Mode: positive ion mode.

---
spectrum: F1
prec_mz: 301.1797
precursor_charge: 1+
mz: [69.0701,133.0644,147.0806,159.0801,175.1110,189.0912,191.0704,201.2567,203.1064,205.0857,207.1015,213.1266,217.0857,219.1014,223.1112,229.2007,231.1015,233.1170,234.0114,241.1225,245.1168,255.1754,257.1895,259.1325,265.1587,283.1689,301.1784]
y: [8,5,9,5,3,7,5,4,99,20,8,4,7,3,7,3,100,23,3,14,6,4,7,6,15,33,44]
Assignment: Ion formula C19H25O3+; adduct and structure open. Observed at 5.2 min.
Fragment ions: 69.0701 C5H9+; 133.0644 C9H9O+ loss of C10H16O2; 147.0806 C10H11O+ loss of C9H14O2; 159.0801 C11H11O+ loss of C8H14O2; 189.0912 C12H13O2+ loss of C7H12O; 191.0704 C11H11O3+ loss of C8H14; 203.1064 C13H15O2+ loss of C6H10O; 205.0857 C12H13O3+ loss of C7H12; 207.1015 C12H15O3+ loss of C7H10; 213.1266 C15H17O+ loss of C4H8O2; 217.0857 C13H13O3+ loss of C6H12; 223.1112 C16H15O+ loss of C3H10O2; 231.1015 C14H15O3+ loss of C5H10; 233.1170 C14H17O3+ loss of C5H8; 241.1225 C16H17O2+ loss of C3H8O; 245.1168 C15H17O3+ loss of C4H8; 257.1895 C18H25O+ loss of CO2; 259.1325 C16H19O3+ loss of C3H6; 265.1587 C19H21O+ loss of 2 H2O; 283.1689 C19H23O2+ loss of H2O; 301.1784 C19H25O3+ (precursor)

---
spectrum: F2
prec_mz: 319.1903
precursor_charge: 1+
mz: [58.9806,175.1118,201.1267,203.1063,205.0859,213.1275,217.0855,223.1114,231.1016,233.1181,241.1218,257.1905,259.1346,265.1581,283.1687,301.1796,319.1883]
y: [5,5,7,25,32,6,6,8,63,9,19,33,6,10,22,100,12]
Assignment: Likely formula C19H26O4 ([M+H]+, ion C19H27O4+). Observed at 5.2 min.
Fragment ions: 175.1118 C12H15O+ loss of C7H12O3; 201.1267 C14H17O+ loss of C5H10O3; 203.1063 C13H15O2+ loss of C6H12O2; 205.0859 C12H13O3+ loss of C7H14O; 213.1275 C15H17O+ loss of C4H10O3; 217.0855 C13H13O3+ loss of C6H14O; 223.1114 C16H15O+ loss of C3H12O3; 231.1016 C14H15O3+ loss of C5H12O; 241.1218 C16H17O2+ loss of C3H10O2; 257.1905 C18H25O+ loss of CH2O3; 265.1581 C19H21O+ loss of 3 H2O; 283.1687 C19H23O2+ loss of 2 H2O; 301.1796 C19H25O3+ loss of H2O; 319.1883 C19H27O4+ (precursor)

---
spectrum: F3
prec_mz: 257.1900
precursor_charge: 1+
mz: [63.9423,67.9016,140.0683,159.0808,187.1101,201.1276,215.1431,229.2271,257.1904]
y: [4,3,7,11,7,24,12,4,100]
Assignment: Ion formula C18H25O+; adduct and structure open. Observed at 5.3 min.
Fragment ions: 159.0808 C11H11O+ loss of C7H14; 201.1276 C14H17O+ loss of C4H8; 215.1431 C15H19O+ loss of C3H6; 257.1904 C18H25O+ (precursor)
Candidates for C18H24O [M+H]+, with the chance of each: 2,4,6-tris(2-methylprop-1-enyl)phenol, CC(C)=Cc1cc(C=C(C)C)c(O)c(C=C(C)C)c1 20%; Cc1cc2c(cc1C=CC=O)C(C)(C)CCC2(C)C 5%; C=Cc1cc(C=CC(C)C)c(O)c(CC=C(C)C)c1 4%; none of these 71%

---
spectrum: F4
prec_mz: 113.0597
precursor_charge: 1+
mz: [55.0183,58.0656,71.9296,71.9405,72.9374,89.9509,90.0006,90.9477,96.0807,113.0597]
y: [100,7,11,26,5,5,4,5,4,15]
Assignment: Ion formula C6H9O2+; adduct and structure open. Observed at 5.3 min.
Fragment ions: 55.0183 C3H3O+ loss of C3H6O; 113.0597 C6H9O2+ (precursor)

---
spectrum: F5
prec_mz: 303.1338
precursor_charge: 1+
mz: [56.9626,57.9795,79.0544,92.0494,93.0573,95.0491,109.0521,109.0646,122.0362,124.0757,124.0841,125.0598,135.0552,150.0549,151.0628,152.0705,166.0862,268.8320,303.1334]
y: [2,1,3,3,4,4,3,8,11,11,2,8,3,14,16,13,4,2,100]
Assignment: Ion formula C16H19N2O4+; adduct and structure open. Observed at 5.5 min.
Fragment ions: 79.0544 C6H7+; 92.0494 C6H6N+; 93.0573 C6H7N+•; 95.0491 C6H7O+; 109.0521 C6H7NO+•; 109.0646 C7H9O+ loss of C9H10N2O3; 122.0362 C7H6O2+•; 124.0757 C7H10NO+ loss of C9H9NO3; 125.0598 C7H9O2+ loss of C9H10N2O2; 135.0552 C7H7N2O+ loss of C9H12O3; 150.0549 C8H8NO2+ loss of C8H11NO2; 151.0628 C8H9NO2+•; 152.0705 C8H10NO2+ loss of C8H9NO2; 166.0862 C9H12NO2+ loss of C7H7NO2; 303.1334 C16H19N2O4+ (precursor)

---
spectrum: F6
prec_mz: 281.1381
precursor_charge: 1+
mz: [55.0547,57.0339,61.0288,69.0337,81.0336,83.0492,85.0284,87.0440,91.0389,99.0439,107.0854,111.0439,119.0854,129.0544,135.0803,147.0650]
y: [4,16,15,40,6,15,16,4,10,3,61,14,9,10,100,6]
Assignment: Ion formula C15H21O5+; adduct and structure open. Observed at 5.6 min.
Fragment ions: 57.0339 C3H5O+; 61.0288 C2H5O2+; 69.0337 C4H5O+; 81.0336 C5H5O+; 83.0492 C5H7O+ loss of C10H14O4; 85.0284 C4H5O2+ loss of C11H16O3; 91.0389 C3H7O3+ loss of C12H14O2; 107.0854 C8H11+ loss of C7H10O5; 111.0439 C6H7O2+ loss of C9H14O3; 119.0854 C9H11+ loss of C6H10O5; 129.0544 C6H9O3+ loss of C9H12O2; 135.0803 C9H11O+ loss of C6H10O4; 147.0650 C6H11O4+ loss of C9H10O
Candidates for C15H22O6 [M+H-H2O]+, with the chance of each: Cc1ccc(C2OC(CO)C(O)C(C(O)CO)O2)cc1C 27%; Cc1ccc(C2OCC(O)C(C(O)C(O)CO)O2)cc1C 9%; Cc1ccc(C2OCC(O)C(C(O)C(O)CO)O2)c(C)c1 7%; none of these 57%

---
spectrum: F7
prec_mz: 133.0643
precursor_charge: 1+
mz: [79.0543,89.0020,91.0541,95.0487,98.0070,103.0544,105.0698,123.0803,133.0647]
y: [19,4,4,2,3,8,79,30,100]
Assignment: Ion formula C9H9O+; adduct and structure open. Likely class: Benzene and substituted derivatives. Observed at 5.6 min.
Fragment ions: 79.0543 C6H7+ loss of C3H2O; 91.0541 C7H7+ loss of C2H2O; 103.0544 C8H7+ loss of CH2O; 105.0698 C8H9+ loss of CO; 133.0647 C9H9O+ (precursor)

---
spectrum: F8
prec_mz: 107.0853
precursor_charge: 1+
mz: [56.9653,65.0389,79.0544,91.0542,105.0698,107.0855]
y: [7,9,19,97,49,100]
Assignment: Ion formula C8H11+; adduct and structure open. Observed at 5.6 min.
Fragment ions: 65.0389 C5H5+ loss of C3H6; 79.0544 C6H7+ loss of C2H4; 91.0542 C7H7+ loss of CH4; 107.0855 C8H11+ (precursor)

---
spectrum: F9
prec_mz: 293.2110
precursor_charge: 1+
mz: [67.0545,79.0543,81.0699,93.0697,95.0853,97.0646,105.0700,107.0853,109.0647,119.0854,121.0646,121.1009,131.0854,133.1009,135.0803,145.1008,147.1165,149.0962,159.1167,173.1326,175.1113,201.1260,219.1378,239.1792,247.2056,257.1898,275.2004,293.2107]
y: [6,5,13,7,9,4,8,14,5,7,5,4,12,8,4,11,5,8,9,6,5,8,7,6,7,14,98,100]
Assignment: Likely formula C18H28O3 ([M+H]+, ion C18H29O3+). Observed at 5.7 min.
Fragment ions: 67.0545 C5H7+; 79.0543 C6H7+; 81.0699 C6H9+; 93.0697 C7H9+; 95.0853 C7H11+ loss of C11H18O3; 105.0700 C8H9+ loss of C10H20O3; 107.0853 C8H11+ loss of C10H18O3; 109.0647 C7H9O+ loss of C11H20O2; 119.0854 C9H11+ loss of C9H18O3; 121.0646 C8H9O+ loss of C10H20O2; 121.1009 C9H13+ loss of C9H16O3; 131.0854 C10H11+ loss of C8H18O3; 133.1009 C10H13+ loss of C8H16O3; 135.0803 C9H11O+ loss of C9H18O2; 145.1008 C11H13+ loss of C7H16O3; 147.1165 C11H15+ loss of C7H14O3; 149.0962 C10H13O+ loss of C8H16O2; 159.1167 C12H15+ loss of C6H14O3; 173.1326 C13H17+ loss of C5H12O3; 175.1113 C12H15O+ loss of C6H14O2; 219.1378 C14H19O2+ loss of C4H10O; 239.1792 C18H23+ loss of 3 H2O; 247.2056 C17H27O+ loss of CH2O2; 257.1898 C18H25O+ loss of 2 H2O; 275.2004 C18H27O2+ loss of H2O; 293.2107 C18H29O3+ (precursor)

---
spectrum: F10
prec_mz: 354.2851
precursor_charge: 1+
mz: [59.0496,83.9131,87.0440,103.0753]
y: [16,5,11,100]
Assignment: Likely formula C17H36O6 ([M+NH4]+, ion C17H40NO6+). Likely class: Organooxygen compounds. Observed at 5.7 min.
Fragment ions: 59.0496 C3H7O+; 87.0440 C4H7O2+; 103.0753 C5H11O2+
Candidates for C17H36O6 [M+NH4]+, with the chance of each: CCCCOCCOCCOCOCCOCCOCCCC 42%; none of these 58%

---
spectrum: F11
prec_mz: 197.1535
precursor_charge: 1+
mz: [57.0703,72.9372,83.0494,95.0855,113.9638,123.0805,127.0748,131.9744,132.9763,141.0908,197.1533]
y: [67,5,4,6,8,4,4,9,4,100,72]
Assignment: Likely formula C12H20O2 ([M+H]+, ion C12H21O2+). Observed at 5.7 min.
Fragment ions: 57.0703 C4H9+ loss of C8H12O2; 95.0855 C7H11+ loss of C5H10O2; 123.0805 C8H11O+ loss of C4H10O; 127.0748 C7H11O2+ loss of C5H10; 141.0908 C8H13O2+ loss of C4H8; 197.1533 C12H21O2+ (precursor)
Candidates for C12H20O2 [M+H]+, with the chance of each: 2-tert-butyl-5,5-dimethylcyclohexane-1,3-dione, CC1(C)CC(=O)C(C(C)(C)C)C(=O)C1 44%; 5,5-dimethyl-3-(2-methylpropoxy)cyclohex-2-en-1-one, CC(C)COC1=CC(=O)CC(C)(C)C1 6%; none of these 50%

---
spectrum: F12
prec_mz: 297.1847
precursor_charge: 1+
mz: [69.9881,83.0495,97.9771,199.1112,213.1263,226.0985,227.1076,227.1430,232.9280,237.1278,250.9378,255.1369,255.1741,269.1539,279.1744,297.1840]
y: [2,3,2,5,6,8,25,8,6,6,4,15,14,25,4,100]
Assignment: Ion formula C20H25O2+; adduct and structure open. Observed at 5.8 min.
Fragment ions: 83.0495 C5H7O+; 199.1112 C14H15O+ loss of C6H10O; 213.1263 C15H17O+ loss of C5H8O; 226.0985 C15H14O2+•; 227.1430 C16H19O+ loss of C4H6O; 237.1278 C17H17O+ loss of C3H8O; 255.1369 C17H19O2+ loss of C3H6; 255.1741 C18H23O+ loss of C2H2O; 269.1539 C18H21O2+ loss of C2H4; 279.1744 C20H23O+ loss of H2O; 297.1840 C20H25O2+ (precursor)

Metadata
Source given for the study: environmental samples
Acquired on: Q Exactive
Study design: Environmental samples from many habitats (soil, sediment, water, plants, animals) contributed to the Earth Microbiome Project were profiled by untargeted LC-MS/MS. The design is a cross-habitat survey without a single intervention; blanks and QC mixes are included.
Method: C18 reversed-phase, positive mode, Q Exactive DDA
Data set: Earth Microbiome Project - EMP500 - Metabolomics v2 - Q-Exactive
